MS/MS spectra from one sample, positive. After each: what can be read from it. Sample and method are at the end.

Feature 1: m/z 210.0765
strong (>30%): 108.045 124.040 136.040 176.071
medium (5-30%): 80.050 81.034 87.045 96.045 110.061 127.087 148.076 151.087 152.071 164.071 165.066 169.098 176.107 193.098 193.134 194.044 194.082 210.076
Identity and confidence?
C10H12NO4+; most likely C10H11NO4 as [M+H]+. No structure assigned. RT 54 s.
Annotated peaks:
  80.050 C5H6N+ (loss of C5H6O4)
  81.034 C5H5O+ (loss of C5H7NO3)
  87.045 C4H7O2+ (loss of C6H5NO2)
  96.045 C5H6NO+ (loss of C5H6O3)
  108.045 C6H6NO+ (loss of C4H6O3)
  110.061 C6H8NO+ (loss of C4H4O3)
  124.040 C6H6NO2+ (loss of C4H6O2)
  136.040 C7H6NO2+ (loss of C3H6O2)
  148.076 C9H10NO+ (loss of CH2O3)
  152.071 C8H10NO2+ (loss of C2H2O2)
  164.071 C9H10NO2+ (loss of CH2O2)
  210.076 C10H12NO4+ (precursor)

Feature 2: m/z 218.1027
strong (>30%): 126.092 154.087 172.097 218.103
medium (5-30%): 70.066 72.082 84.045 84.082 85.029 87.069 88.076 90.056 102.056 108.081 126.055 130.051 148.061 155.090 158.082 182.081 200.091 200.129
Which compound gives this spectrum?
C9H16NO5+; most likely C9H15NO5 as [M+H]+. No structure assigned. Class: Carboxylic acids and derivatives. RT 47 s.
Annotated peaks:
  70.066 C4H8N+ (loss of C5H8O5)
  72.082 C4H10N+ (loss of C5H6O5)
  84.045 C4H6NO+ (loss of C5H10O4)
  84.082 C5H10N+ (loss of C4H6O5)
  85.029 C4H5O2+ (loss of C5H11NO3)
  88.076 C4H10NO+ (loss of C5H6O4)
  90.056 C3H8NO2+ (loss of C6H8O3)
  102.056 C4H8NO2+ (loss of C5H8O3)
  108.081 C7H10N+ (loss of C2H6O5)
  126.055 C6H8NO2+ (loss of C3H8O3)
  126.092 C7H12NO+ (loss of C2H4O4)
  130.051 C5H8NO3+ (loss of C4H8O2)
  148.061 C5H10NO4+ (loss of C4H6O)
  154.087 C8H12NO2+ (loss of CH2O2 + H2O)
  158.082 C7H12NO3+ (loss of C2H4O2)
  172.097 C8H14NO3+ (loss of CH2O2)
  182.081 C9H12NO3+ (loss of 2 H2O)
  218.103 C9H16NO5+ (precursor)
Candidates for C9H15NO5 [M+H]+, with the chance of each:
  CC(=O)C(C)NC(CCC(=O)O)C(=O)O (in silico) 0.18
  other 0.82

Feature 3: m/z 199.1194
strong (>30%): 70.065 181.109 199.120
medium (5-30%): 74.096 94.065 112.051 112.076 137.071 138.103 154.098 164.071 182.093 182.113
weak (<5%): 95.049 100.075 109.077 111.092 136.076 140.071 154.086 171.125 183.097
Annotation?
Composition C8H15N4O2+; not identified further. RT 53 s.
Annotated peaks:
  70.065 C4H8N+ (loss of C4H7N3O2)
  74.096 C4H12N+ (loss of C4H3N3O2)
  94.065 C6H8N+ (loss of C2H7N3O2)
  112.051 C4H6N3O+ (loss of C4H9NO)
  112.076 C6H10NO+ (loss of C2H5N3O)
  137.071 C7H9N2O+ (loss of CH6N2O)
  138.103 C7H12N3+ (loss of CH3NO2)
  140.071 C7H10NO2+ (loss of CH5N3)
  154.098 C7H12N3O+ (loss of CH3NO)
  171.125 C7H15N4O+ (loss of CO)
  181.109 C8H13N4O+ (loss of H2O)
  182.093 C8H12N3O2+ (loss of NH3)
  199.120 C8H15N4O2+ (precursor)

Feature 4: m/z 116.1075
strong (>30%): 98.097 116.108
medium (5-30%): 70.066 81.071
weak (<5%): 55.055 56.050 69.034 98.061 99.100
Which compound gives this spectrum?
Composition C6H14NO+; not identified further. RT 57 s.
Annotated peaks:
  56.050 C3H6N+ (loss of C3H8O)
  70.066 C4H8N+ (loss of C2H6O)
  81.071 C6H9+ (loss of H2O + NH3)
  98.097 C6H12N+ (loss of H2O)
  116.108 C6H14NO+ (precursor)

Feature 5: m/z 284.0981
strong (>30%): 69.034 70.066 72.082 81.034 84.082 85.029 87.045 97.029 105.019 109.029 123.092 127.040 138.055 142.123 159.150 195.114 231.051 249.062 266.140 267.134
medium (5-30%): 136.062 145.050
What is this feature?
Composition C9H18NO9+; not identified further. RT 52 s.
Annotated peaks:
  69.034 C4H5O+
  81.034 C5H5O+
  85.029 C4H5O2+ (loss of C5H13NO7)
  87.045 C4H7O2+ (loss of C5H11NO7)
  97.029 C5H5O2+ (loss of C4H13NO7)
  105.019 C3H5O4+ (loss of C6H13NO5)
  109.029 C6H5O2+ (loss of C3H13NO7)
  127.040 C6H7O3+ (loss of C3H11NO6)
  145.050 C6H9O4+ (loss of C3H9NO5)
  231.051 C9H11O7+ (loss of 2 H2O + NH3)
  249.062 C9H13O8+ (loss of H2O + NH3)

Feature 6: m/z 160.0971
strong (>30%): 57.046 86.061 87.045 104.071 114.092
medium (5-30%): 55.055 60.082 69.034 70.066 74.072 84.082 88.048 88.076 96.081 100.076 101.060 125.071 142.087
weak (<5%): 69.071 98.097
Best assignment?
C7H14NO3+; most likely C7H13NO3 as [M+H]+. No structure assigned. RT 56 s.
Annotated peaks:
  55.055 C4H7+ (loss of C3H7NO3)
  60.082 C3H10N+ (loss of C4H4O3)
  69.034 C4H5O+ (loss of C3H9NO2)
  69.071 C5H9+ (loss of C2H5NO3)
  70.066 C4H8N+ (loss of C3H6O3)
  84.082 C5H10N+ (loss of C2H4O3)
  86.061 C4H8NO+ (loss of C3H6O2)
  87.045 C4H7O2+ (loss of C3H7NO)
  88.076 C4H10NO+ (loss of C3H4O2)
  96.081 C6H10N+ (loss of CH2O2 + H2O)
  98.097 C6H12N+ (loss of CH2O3)
  100.076 C5H10NO+ (loss of C2H4O2)
  101.060 C5H9O2+ (loss of C2H5NO)
  104.071 C4H10NO2+ (loss of C3H4O)
  114.092 C6H12NO+ (loss of CH2O2)
  142.087 C7H12NO2+ (loss of H2O)

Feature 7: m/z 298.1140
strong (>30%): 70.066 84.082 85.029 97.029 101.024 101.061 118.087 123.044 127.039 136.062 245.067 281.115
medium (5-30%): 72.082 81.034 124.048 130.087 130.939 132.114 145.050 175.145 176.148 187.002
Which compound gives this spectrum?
Composition C10H20NO9+; not identified further. RT 55 s.
Annotated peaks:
  81.034 C5H5O+
  85.029 C4H5O2+
  97.029 C5H5O2+
  101.024 C4H5O3+ (loss of C6H15NO6)
  101.061 C5H9O2+ (loss of C5H11NO7)
  123.044 C7H7O2+ (loss of C3H13NO7)
  127.039 C6H7O3+ (loss of C4H13NO6)
  145.050 C6H9O4+ (loss of C4H11NO5)
  245.067 C10H13O7+ (loss of 2 H2O + NH3)

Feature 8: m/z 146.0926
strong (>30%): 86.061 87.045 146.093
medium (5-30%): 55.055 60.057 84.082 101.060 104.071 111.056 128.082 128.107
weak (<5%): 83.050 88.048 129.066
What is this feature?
4-guanidinobutanoic acid, C5H11N3O2, [M+H]+, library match (level 2). SMILES OC(=O)CCCNC(=N)N. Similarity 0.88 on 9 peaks. RT 57 s.
Annotated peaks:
  86.061 C4H8NO+ (loss of CH4N2O)
  87.045 C4H7O2+ from *CCCC(=O)O
  104.071 C4H10NO2+ (loss of CH2N2)
  111.056 C5H7N2O+ (loss of H2O + NH3)
  128.082 C5H10N3O+ (loss of H2O)
  129.066 C5H9N2O2+ (loss of NH3)
  146.093 C5H12N3O2+ (precursor)

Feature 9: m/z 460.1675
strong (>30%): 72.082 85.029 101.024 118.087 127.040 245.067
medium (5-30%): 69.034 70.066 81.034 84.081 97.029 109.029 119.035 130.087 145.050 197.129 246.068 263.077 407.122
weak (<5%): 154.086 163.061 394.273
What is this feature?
Composition C16H30NO14+; not identified further. RT 53 s.
Annotated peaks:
  69.034 C4H5O+
  81.034 C5H5O+
  85.029 C4H5O2+
  97.029 C5H5O2+
  101.024 C4H5O3+
  109.029 C6H5O2+
  119.035 C4H7O4+
  127.040 C6H7O3+
  145.050 C6H9O4+
  154.086 C8H12NO2+
  245.067 C10H13O7+
  263.077 C10H15O8+ (loss of C6H15NO6)
  407.122 C16H23O12+ (loss of 2 H2O + NH3)

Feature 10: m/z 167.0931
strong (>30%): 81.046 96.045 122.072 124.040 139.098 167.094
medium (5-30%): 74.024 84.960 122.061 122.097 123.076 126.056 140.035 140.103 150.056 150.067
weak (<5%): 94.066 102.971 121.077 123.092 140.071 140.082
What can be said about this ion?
C7H11N4O+; most likely C7H10N4O as [M+H]+. No structure assigned. RT 47 s.
Annotated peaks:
  81.046 C4H5N2+ (loss of C3H6N2O)
  94.066 C6H8N+ (loss of CH3N3O)
  96.045 C5H6NO+ (loss of C2H5N3)
  122.072 C6H8N3+ (loss of CH3NO)
  139.098 C6H11N4+ (loss of CO)
  140.082 C6H10N3O+ (loss of HCN)
  150.067 C7H8N3O+ (loss of NH3)
  167.094 C7H11N4O+ (precursor)
Candidates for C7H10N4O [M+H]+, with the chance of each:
  4-amino-5-formamidomethyl-2-methylpyrimidine, Cc1ncc(CNC=O)c(N)n1 0.41
  other 0.59

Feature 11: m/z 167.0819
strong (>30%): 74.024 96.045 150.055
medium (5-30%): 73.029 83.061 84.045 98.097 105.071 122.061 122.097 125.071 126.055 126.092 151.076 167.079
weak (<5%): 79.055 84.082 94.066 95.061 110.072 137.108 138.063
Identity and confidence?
Composition C8H11N2O2+; not identified further. RT 58 s.
Annotated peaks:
  73.029 C3H5O2+ (loss of C5H6N2)
  74.024 C2H4NO2+ (loss of C6H7N)
  79.055 C6H7+ (loss of C2H4N2O2)
  83.061 C4H7N2+ (loss of C4H4O2)
  84.045 C4H6NO+ (loss of C4H5NO)
  94.066 C6H8N+ (loss of C2H3NO2)
  96.045 C5H6NO+ (loss of C3H5NO)
  122.061 C7H8NO+ (loss of CH3NO)
  125.071 C6H9N2O+ (loss of C2H2O)
  126.055 C6H8NO2+ (loss of C2H3N)
  150.055 C8H8NO2+ (loss of NH3)

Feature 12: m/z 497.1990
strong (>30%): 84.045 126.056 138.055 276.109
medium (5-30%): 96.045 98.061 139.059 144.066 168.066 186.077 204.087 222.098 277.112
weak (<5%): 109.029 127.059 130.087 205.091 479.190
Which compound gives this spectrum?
[M+H]+, C19H32N2O13, O1C(O)C(NC(C)=O)C(OC(C)C(=O)O)C(OC2OC(CO)C(O)C(O)C2NC(C)=O)C1CO, (NAG)(NAM)-None [level 2]. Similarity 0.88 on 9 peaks. RT 49 s.
Annotated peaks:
  84.045 C4H6NO+
  98.061 C5H8NO+
  126.056 C6H8NO2+
  138.055 C7H8NO2+
  144.066 C6H10NO3+
  168.066 C8H10NO3+
  186.077 C8H12NO4+
  204.087 C8H14NO5+ HexNAc oxonium
  276.109 C11H18NO7+ from *C1C(CO)OC(O)C(NC(C)=O)C1OC(C)C(=O)O

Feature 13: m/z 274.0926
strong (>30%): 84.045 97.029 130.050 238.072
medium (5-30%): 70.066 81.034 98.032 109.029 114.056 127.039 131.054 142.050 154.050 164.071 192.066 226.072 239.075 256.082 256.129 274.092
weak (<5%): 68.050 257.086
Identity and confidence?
Composition C11H16NO7+; not identified further. RT 46 s.
Annotated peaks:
  70.066 C4H8N+
  81.034 C5H5O+ (loss of C6H11NO6)
  84.045 C4H6NO+ (loss of C7H10O6)
  97.029 C5H5O2+ (loss of C6H11NO5)
  109.029 C6H5O2+ (loss of C5H11NO5)
  114.056 C5H8NO2+ (loss of C6H8O5)
  127.039 C6H7O3+ (loss of C5H9NO4)
  130.050 C5H8NO3+ (loss of C6H8O4)
  142.050 C6H8NO3+ (loss of C5H8O4)
  154.050 C7H8NO3+ (loss of C4H8O4)
  164.071 C9H10NO2+ (loss of C2H6O5)
  192.066 C10H10NO3+ (loss of CH6O4)
  226.072 C10H12NO5+ (loss of CH4O2)
  238.072 C11H12NO5+ (loss of 2 H2O)
  256.082 C11H14NO6+ (loss of H2O)
  274.092 C11H16NO7+ (precursor)

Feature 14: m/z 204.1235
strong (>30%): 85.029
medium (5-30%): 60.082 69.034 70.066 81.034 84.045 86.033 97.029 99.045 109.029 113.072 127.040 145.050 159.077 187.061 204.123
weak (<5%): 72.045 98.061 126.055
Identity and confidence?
Formula only (level 4): ion C9H18NO4+; adduct uncertain. RT 48 s.
Annotated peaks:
  60.082 C3H10N+ (loss of C6H8O4)
  69.034 C4H5O+ (loss of C5H13NO3)
  70.066 C4H8N+ (loss of C5H10O4)
  81.034 C5H5O+ (loss of C4H13NO3)
  84.045 C4H6NO+ (loss of C5H12O3)
  85.029 C4H5O2+ (loss of C5H13NO2)
  97.029 C5H5O2+ (loss of C4H13NO2)
  98.061 C5H8NO+ (loss of C4H10O3)
  99.045 C5H7O2+ (loss of C4H11NO2)
  109.029 C6H5O2+ (loss of C3H13NO2)
  126.055 C6H8NO2+ (loss of C3H10O2)
  127.040 C6H7O3+ (loss of C3H11NO)
  145.050 C6H9O4+ (loss of C3H9N)
  204.123 C9H18NO4+ (precursor)

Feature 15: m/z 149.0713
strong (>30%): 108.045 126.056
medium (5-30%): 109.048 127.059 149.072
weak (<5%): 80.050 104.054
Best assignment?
Composition C8H9N2O+; not identified further. RT 50 s.
Annotated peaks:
  108.045 C6H6NO+ (loss of C2H3N)
  149.072 C8H9N2O+ (precursor)

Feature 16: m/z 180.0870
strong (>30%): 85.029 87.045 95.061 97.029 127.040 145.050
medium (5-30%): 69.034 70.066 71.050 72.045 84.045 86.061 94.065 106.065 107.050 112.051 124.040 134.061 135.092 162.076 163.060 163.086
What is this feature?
Composition C6H14NO5+; not identified further. RT 53 s.
Annotated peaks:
  69.034 C4H5O+ (loss of C2H9NO4)
  70.066 C4H8N+ (loss of C2H6O5)
  71.050 C4H7O+ (loss of C2H7NO4)
  72.045 C3H6NO+ (loss of C3H8O4)
  84.045 C4H6NO+ (loss of C2H8O4)
  85.029 C4H5O2+ (loss of C2H9NO3)
  86.061 C4H8NO+ (loss of C2H6O4)
  87.045 C4H7O2+ (loss of C2H7NO3)
  97.029 C5H5O2+ (loss of CH9NO3)
  127.040 C6H7O3+ (loss of 2 H2O + NH3)
  145.050 C6H9O4+ (loss of H2O + NH3)
  162.076 C6H12NO4+ (loss of H2O)

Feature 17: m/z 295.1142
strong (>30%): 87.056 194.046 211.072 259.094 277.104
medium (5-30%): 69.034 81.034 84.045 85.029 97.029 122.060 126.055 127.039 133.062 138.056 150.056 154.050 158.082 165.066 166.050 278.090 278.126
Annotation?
C10H19N2O8+; most likely C10H18N2O8 as [M+H]+. No structure assigned. RT 49 s.
Annotated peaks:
  69.034 C4H5O+
  81.034 C5H5O+
  84.045 C4H6NO+
  85.029 C4H5O2+
  87.056 C3H7N2O+
  97.029 C5H5O2+ (loss of C5H14N2O6)
  122.060 C7H8NO+ (loss of C3H11NO7)
  126.055 C6H8NO2+ (loss of C4H11NO6)
  127.039 C6H7O3+ (loss of C4H12N2O5)
  133.062 C4H9N2O3+ (loss of C6H10O5)
  138.056 C7H8NO2+ (loss of C3H11NO6)
  150.056 C8H8NO2+ (loss of C2H11NO6)
  154.050 C7H8NO3+ (loss of C3H11NO5)
  158.082 C7H12NO3+ (loss of C3H7NO5)
  165.066 C8H9N2O2+ (loss of C2H10O6)
  166.050 C8H8NO3+ (loss of C2H11NO5)
  194.046 C9H8NO4+ (loss of CH11NO4)
  211.072 C9H11N2O4+ (loss of CH8O4)
  259.094 C10H15N2O6+ (loss of 2 H2O)
  277.104 C10H17N2O7+ (loss of H2O)
Candidates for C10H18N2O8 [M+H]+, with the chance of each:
  Fructose-asparagine, NC(=O)CC(NCC(=O)C(O)C(O)C(O)CO)C(=O)O 0.11
  NC(=O)CC(N)C(=O)OC(C=O)C(O)C(O)C(O)CO 0.08
  other 0.81

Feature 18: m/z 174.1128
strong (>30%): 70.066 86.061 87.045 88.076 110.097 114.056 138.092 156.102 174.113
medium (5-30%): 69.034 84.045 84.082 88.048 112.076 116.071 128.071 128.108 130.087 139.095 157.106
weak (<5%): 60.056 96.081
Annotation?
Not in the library, but it fragments like a known compound (CC(CO)NCCCC(=O)O) offset by +12.0000 = +C. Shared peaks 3, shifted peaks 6. Ion C8H16NO3+, neutral C8H15NO3. The link is tentative. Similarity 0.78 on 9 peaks. RT 46 s.
Annotated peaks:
  69.034 C4H5O+ (loss of C4H11NO2)
  70.066 C4H8N+ (loss of C4H8O3)
  86.061 C4H8NO+ (loss of C4H8O2)
  87.045 C4H7O2+ (loss of C4H9NO)
  88.076 C4H10NO+ (loss of C4H6O2)
  110.097 C7H12N+ (loss of CH2O2 + H2O)
  116.071 C5H10NO2+ (loss of C3H6O)
  138.092 C8H12NO+ (loss of 2 H2O)
  156.102 C8H14NO2+ (loss of H2O)
  174.113 C8H16NO3+ (precursor)

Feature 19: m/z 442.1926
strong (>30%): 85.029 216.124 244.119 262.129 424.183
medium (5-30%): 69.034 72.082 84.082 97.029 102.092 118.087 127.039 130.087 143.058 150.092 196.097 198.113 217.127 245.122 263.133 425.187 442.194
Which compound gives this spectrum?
Composition C17H32NO12+; not identified further. RT 56 s.
Annotated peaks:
  69.034 C4H5O+
  72.082 C4H10N+
  84.082 C5H10N+
  85.029 C4H5O2+
  97.029 C5H5O2+
  102.092 C5H12NO+
  118.087 C5H12NO2+
  127.039 C6H7O3+
  130.087 C6H12NO2+
  150.092 C9H12NO+
  196.097 C10H14NO3+
  198.113 C10H16NO3+
  216.124 C10H18NO4+
  244.119 C11H18NO5+ (loss of C6H14O7)
  262.129 C11H20NO6+ (loss of C6H12O6)
  424.183 C17H30NO11+ (loss of H2O)
  442.194 C17H32NO12+ (precursor)

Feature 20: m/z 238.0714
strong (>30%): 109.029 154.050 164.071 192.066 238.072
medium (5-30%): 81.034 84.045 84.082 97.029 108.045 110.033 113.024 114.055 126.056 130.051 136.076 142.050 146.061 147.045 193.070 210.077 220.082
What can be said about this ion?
Composition C11H12NO5+; not identified further. RT 47 s.
Annotated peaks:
  81.034 C5H5O+ (loss of C6H7NO4)
  84.045 C4H6NO+ (loss of C7H6O4)
  97.029 C5H5O2+ (loss of C6H7NO3)
  108.045 C6H6NO+ (loss of C5H6O4)
  109.029 C6H5O2+ (loss of C5H7NO3)
  113.024 C5H5O3+ (loss of C6H7NO2)
  114.055 C5H8NO2+ (loss of C6H4O3)
  126.056 C6H8NO2+ (loss of C5H4O3)
  130.051 C5H8NO3+ (loss of C6H4O2)
  136.076 C8H10NO+ (loss of C3H2O4)
  142.050 C6H8NO3+ (loss of C5H4O2)
  146.061 C9H8NO+ (loss of C2H4O4)
  147.045 C9H7O2+ (loss of C2H5NO3)
  154.050 C7H8NO3+ (loss of C4H4O2)
  164.071 C9H10NO2+ (loss of C2H2O3)
  192.066 C10H10NO3+ (loss of CH2O2)
  210.077 C10H12NO4+ (loss of CO)
  238.072 C11H12NO5+ (precursor)

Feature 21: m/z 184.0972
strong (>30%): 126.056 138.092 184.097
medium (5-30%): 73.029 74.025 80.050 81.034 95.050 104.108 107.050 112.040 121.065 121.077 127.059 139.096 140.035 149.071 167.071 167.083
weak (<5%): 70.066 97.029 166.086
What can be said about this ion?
Composition C9H14NO3+; not identified further. RT 47 s.
Annotated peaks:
  70.066 C4H8N+ (loss of C5H6O3)
  73.029 C3H5O2+ (loss of C6H9NO)
  74.025 C2H4NO2+ (loss of C7H10O)
  80.050 C5H6N+ (loss of C4H8O3)
  81.034 C5H5O+ (loss of C4H9NO2)
  95.050 C6H7O+ (loss of C3H7NO2)
  97.029 C5H5O2+ (loss of C4H9NO)
  107.050 C7H7O+ (loss of C2H7NO2)
  112.040 C5H6NO2+ (loss of C4H8O)
  121.065 C8H9O+ (loss of CH5NO2)
  126.056 C6H8NO2+ (loss of C3H6O)
  138.092 C8H12NO+ (loss of CH2O2)
  140.035 C6H6NO3+ (loss of C3H8)
  166.086 C9H12NO2+ (loss of H2O)
  167.071 C9H11O3+ (loss of NH3)
  184.097 C9H14NO3+ (precursor)

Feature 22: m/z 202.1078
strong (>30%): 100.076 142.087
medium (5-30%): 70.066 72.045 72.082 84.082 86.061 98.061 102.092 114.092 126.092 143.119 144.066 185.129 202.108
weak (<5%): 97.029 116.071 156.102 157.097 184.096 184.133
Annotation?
Composition C9H16NO4+; not identified further. RT 56 s.
Annotated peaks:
  70.066 C4H8N+ (loss of C5H8O4)
  72.045 C3H6NO+ (loss of C6H10O3)
  72.082 C4H10N+ (loss of C5H6O4)
  84.082 C5H10N+ (loss of C4H6O4)
  86.061 C4H8NO+ (loss of C5H8O3)
  98.061 C5H8NO+ (loss of C4H8O3)
  100.076 C5H10NO+ (loss of C4H6O3)
  102.092 C5H12NO+ (loss of C4H4O3)
  114.092 C6H12NO+ (loss of C3H4O3)
  116.071 C5H10NO2+ (loss of C4H6O2)
  126.092 C7H12NO+ (loss of C2H4O3)
  142.087 C7H12NO2+ (loss of C2H4O2)
  144.066 C6H10NO3+ (loss of C3H6O)
  202.108 C9H16NO4+ (precursor)

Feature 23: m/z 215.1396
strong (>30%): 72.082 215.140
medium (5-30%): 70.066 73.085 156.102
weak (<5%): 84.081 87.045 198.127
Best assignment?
C10H19N2O3+; most likely C10H18N2O3 as [M+H]+. No structure assigned. Class: Carboxylic acids and derivatives. RT 48 s.
Annotated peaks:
  70.066 C4H8N+ (loss of C6H11NO3)
  72.082 C4H10N+ (loss of C6H9NO3)
  87.045 C4H7O2+ (loss of C6H12N2O)
  156.102 C8H14NO2+ (loss of C2H5NO)
  215.140 C10H19N2O3+ (precursor)

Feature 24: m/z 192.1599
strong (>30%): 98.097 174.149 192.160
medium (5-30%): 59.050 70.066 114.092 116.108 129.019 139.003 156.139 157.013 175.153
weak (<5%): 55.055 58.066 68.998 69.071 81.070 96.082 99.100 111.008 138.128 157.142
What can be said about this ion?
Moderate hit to Triisopropanolamine, CC(O)CN(CC(C)O)CC(C)O; C9H21NO3 as [M+H]+. The formula is firmer than the structure. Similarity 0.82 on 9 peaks. RT 48 s.
Annotated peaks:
  59.050 C3H7O+ (loss of C6H15NO2)
  81.070 C6H9+ (loss of C3H13NO3)
  96.082 C6H10N+ (loss of C3H12O3)
  98.097 C6H12N+ (loss of C3H10O3)
  114.092 C6H12NO+ (loss of C3H10O2)
  116.108 C6H14NO+ (loss of C3H8O2)
  138.128 C9H16N+ (loss of 3 H2O)
  156.139 C9H18NO+ (loss of 2 H2O)
  174.149 C9H20NO2+ (loss of H2O)
  192.160 C9H22NO3+ (precursor)

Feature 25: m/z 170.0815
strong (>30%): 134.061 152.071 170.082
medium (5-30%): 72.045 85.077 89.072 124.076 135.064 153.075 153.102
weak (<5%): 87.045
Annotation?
C8H12NO3+; most likely C8H11NO3 as [M+H]+. No structure assigned. RT 57 s.
Annotated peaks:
  72.045 C3H6NO+ (loss of C5H6O2)
  124.076 C7H10NO+ (loss of CH2O2)
  134.061 C8H8NO+ (loss of 2 H2O)
  152.071 C8H10NO2+ (loss of H2O)
  170.082 C8H12NO3+ (precursor)
Candidates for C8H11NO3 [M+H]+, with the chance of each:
  pyridoxine, Cc1ncc(CO)c(CO)c1O 0.33
  other 0.67

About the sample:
Source: Cyrtopodium glutiniferum
Acquired on: Q Exactive Plus
Study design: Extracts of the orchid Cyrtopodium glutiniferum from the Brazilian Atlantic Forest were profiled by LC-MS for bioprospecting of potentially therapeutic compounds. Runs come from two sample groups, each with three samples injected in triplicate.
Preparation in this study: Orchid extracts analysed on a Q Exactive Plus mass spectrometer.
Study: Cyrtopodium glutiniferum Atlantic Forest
